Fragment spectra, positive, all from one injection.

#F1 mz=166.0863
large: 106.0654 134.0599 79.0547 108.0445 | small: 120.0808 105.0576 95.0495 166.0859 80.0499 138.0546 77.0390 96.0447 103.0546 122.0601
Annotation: Ion formula C9H12NO2+; adduct and structure open. Confidence 1.00. RT = 575 s.
Peak assignments: 79.0547: C6H7+; 80.0499: C5H6N+; 95.0495: C6H7O+; 106.0654: C7H8N+; 108.0445: C6H6NO+; 120.0808: C8H10N+; 134.0599: C8H8NO+; 166.0859: C9H12NO2+ (precursor)

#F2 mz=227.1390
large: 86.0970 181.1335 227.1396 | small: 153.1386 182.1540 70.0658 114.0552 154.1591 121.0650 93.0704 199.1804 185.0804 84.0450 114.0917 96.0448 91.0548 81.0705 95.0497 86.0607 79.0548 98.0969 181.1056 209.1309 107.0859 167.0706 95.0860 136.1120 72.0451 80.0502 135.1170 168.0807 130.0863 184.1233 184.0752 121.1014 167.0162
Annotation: C11H19N2O3+; most likely C11H18N2O3 as [M+H]+. No structure assigned. Class: Carboxylic acids and derivatives. Confidence 0.82. RT = 581 s.
Peak assignments: 70.0658: C4H8N+; 84.0450: C4H6NO+; 86.0970: C5H12N+; 93.0704: C7H9+; 96.0448: C5H6NO+; 114.0552: C5H8NO2+; 114.0917: C6H12NO+; 121.0650: C8H9O+; 153.1386: C9H17N2+; 181.1335: C10H17N2O+; 227.1396: C11H19N2O3+ (precursor)
Chance of each structure for C11H18N2O3 [M+H]+: 15% cyclo(L-Leu-L-4-Hyp), CC(C)CC1NC(=O)C2CC(O)CN2C1=O; 11% CC(C)CC1NC(=O)C2C(O)CCN2C1=O; 6% CCC(C)C1NC(=O)C2CC(O)CN2C1=O; 4% CCC(C)C1NC(=O)C2C(O)CCN2C1=O; 3% CC(C)CC1N=C(O)C2CCC(O)N2C1=O; 61% other

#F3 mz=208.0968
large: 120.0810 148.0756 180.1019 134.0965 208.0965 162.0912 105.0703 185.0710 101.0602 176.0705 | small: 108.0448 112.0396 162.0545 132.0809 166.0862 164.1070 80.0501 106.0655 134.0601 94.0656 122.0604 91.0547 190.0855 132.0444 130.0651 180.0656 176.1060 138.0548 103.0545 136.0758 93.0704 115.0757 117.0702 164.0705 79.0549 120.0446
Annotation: Ion formula C11H14NO3+; adduct and structure open. Confidence 1.00. RT = 587 s.
Peak assignments: 79.0549: C6H7+; 80.0501: C5H6N+; 91.0547: C7H7+; 93.0704: C7H9+; 94.0656: C6H8N+; 101.0602: C5H9O2+; 103.0545: C8H7+; 105.0703: C8H9+; 106.0655: C7H8N+; 108.0448: C6H6NO+; 112.0396: C5H6NO2+; 115.0757: C6H11O2+; 117.0702: C9H9+; 120.0446: C7H6NO+; 120.0810: C8H10N+; 122.0604: C7H8NO+; 130.0651: C9H8N+; 132.0444: C8H6NO+; 132.0809: C9H10N+; 134.0601: C8H8NO+; 134.0965: C9H12N+; 136.0758: C8H10NO+; 138.0548: C7H8NO2+; 148.0756: C9H10NO+; 162.0545: C9H8NO2+; 162.0912: C10H12NO+; 164.0705: C9H10NO2+; 164.1070: C10H14NO+; 166.0862: C9H12NO2+; 176.0705: C10H10NO2+; 180.0656: C9H10NO3+; 180.1019: C10H14NO2+; 208.0965: C11H14NO3+ (precursor)

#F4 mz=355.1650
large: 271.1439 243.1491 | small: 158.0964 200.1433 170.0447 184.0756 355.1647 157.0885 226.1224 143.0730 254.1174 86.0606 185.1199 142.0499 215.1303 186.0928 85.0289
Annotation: Ion formula probably C20H23N2O4+. Confidence 0.66. RT = 599 s.
Peak assignments: 158.0964: C11H12N+; 170.0447: C7H8NO4+; 184.0756: C12H10NO+; 200.1433: C14H18N+; 243.1491: C15H19N2O+; 271.1439: C16H19N2O2+; 355.1647: C20H23N2O4+ (precursor)
Chance of each structure for C20H22N2O4 [M+H]+: 8% CC(=O)CC(=O)N1C(=O)C2C3C(=O)N(C)c4cccc(c43)CC2C1(C)C (in silico); 3% Asperorydine H, CNc1cccc2c1C(=O)C1C3C(O)=C(C(C)=O)C(=O)N3C(C)(C)C1C2; 89% other

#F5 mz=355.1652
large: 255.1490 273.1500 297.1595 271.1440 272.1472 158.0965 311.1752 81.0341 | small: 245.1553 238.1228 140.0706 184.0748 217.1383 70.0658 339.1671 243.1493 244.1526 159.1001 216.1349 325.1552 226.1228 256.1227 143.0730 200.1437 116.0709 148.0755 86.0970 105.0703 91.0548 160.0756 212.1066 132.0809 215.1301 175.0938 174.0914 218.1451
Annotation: Ion formula C20H23N2O4+; adduct and structure open. This ion alone may not settle the call. Confidence 0.93. RT = 601 s.
Peak assignments: 70.0658: C4H8N+; 81.0341: C5H5O+; 86.0970: C5H12N+; 91.0548: C7H7+; 105.0703: C8H9+; 116.0709: C5H10NO2+; 132.0809: C9H10N+; 140.0706: C7H10NO2+; 143.0730: C10H9N+•; 148.0755: C9H10NO+; 158.0965: C11H12N+; 160.0756: C10H10NO+; 174.0914: C11H12NO+; 200.1437: C14H18N+; 212.1066: C14H14NO+; 226.1228: C15H16NO+; 238.1228: C16H16NO+; 243.1493: C15H19N2O+; 255.1490: C16H19N2O+; 271.1440: C16H19N2O2+; 273.1500: C17H21O3+; 297.1595: C18H21N2O2+; 311.1752: C19H23N2O2+; 325.1552: C19H21N2O3+

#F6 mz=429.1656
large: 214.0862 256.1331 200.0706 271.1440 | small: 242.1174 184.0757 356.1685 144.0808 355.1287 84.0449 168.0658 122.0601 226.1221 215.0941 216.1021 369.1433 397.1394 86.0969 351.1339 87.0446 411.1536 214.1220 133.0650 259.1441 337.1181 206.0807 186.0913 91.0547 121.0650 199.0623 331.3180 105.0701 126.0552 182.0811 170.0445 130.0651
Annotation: Formula C22H24N2O7 ([M+H]+), rings plus double bonds: 12. No structure assigned. RT = 609 s.
Peak assignments: 84.0449: C4H6NO+; 86.0969: C5H12N+; 87.0446: C4H7O2+; 91.0547: C7H7+; 105.0701: C8H9+; 121.0650: C8H9O+; 122.0601: C7H8NO+; 126.0552: C6H8NO2+; 130.0651: C9H8N+; 133.0650: C9H9O+; 144.0808: C10H10N+; 168.0658: C8H10NO3+; 170.0445: C7H8NO4+; 182.0811: C9H12NO3+; 184.0757: C12H10NO+; 186.0913: C12H12NO+; 200.0706: C12H10NO2+; 206.0807: C11H12NO3+; 214.0862: C13H12NO2+; 216.1021: C13H14NO2+; 242.1174: C15H16NO2+; 256.1331: C16H18NO2+; 259.1441: C15H19N2O2+; 271.1440: C16H19N2O2+; 337.1181: C19H17N2O4+; 351.1339: C20H19N2O4+; 355.1287: C19H19N2O5+; 397.1394: C21H21N2O6+

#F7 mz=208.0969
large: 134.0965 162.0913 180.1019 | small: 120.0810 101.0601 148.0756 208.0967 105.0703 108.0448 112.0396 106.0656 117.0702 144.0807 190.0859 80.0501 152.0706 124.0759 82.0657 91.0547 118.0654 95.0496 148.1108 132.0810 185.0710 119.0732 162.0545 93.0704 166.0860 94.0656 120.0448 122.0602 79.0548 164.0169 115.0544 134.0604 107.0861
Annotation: Ion formula C11H14NO3+; adduct and structure open. Confidence 0.99. RT = 612 s.
Peak assignments: 80.0501: C5H6N+; 82.0657: C5H8N+; 91.0547: C7H7+; 95.0496: C6H7O+; 101.0601: C5H9O2+; 105.0703: C8H9+; 106.0656: C7H8N+; 108.0448: C6H6NO+; 112.0396: C5H6NO2+; 117.0702: C9H9+; 118.0654: C8H8N+; 120.0810: C8H10N+; 124.0759: C7H10NO+; 132.0810: C9H10N+; 134.0965: C9H12N+; 144.0807: C10H10N+; 148.0756: C9H10NO+; 152.0706: C8H10NO2+; 162.0545: C9H8NO2+; 162.0913: C10H12NO+; 180.1019: C10H14NO2+; 190.0859: C11H12NO2+; 208.0967: C11H14NO3+ (precursor)
Chance of each structure for C11H13NO3 [M+H]+: 12% CC(C)C1C(=O)OCc2ccc(C=O)n21; 88% other

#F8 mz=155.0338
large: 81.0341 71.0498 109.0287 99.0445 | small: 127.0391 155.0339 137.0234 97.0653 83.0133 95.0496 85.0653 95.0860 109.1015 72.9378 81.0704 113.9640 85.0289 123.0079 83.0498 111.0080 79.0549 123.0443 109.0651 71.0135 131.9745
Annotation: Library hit: patulin; C7H6O4; [M+H]+; O=C1C=C2C(=CCOC2O)O1. No standard was run, so an isomer is possible. Compound class: Organoheterocyclic compounds > Pyrans. RT = 621 s.
Peak assignments: 71.0135: C3H3O2+; 71.0498: C4H7O+; 81.0341: C5H5O+; 83.0133: C4H3O2+; 83.0498: C5H7O+; 85.0289: C4H5O2+; 99.0445: C5H7O2+; 109.0287: C6H5O2+; 111.0080: C5H3O3+; 127.0391: C6H7O3+; 137.0234: C7H5O3+; 155.0339: C7H7O4+ (precursor)

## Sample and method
Study organism: Streptomyces
MS platform: Q Exactive
Sample metadata: extract: methanol; genotype: wild type
Study: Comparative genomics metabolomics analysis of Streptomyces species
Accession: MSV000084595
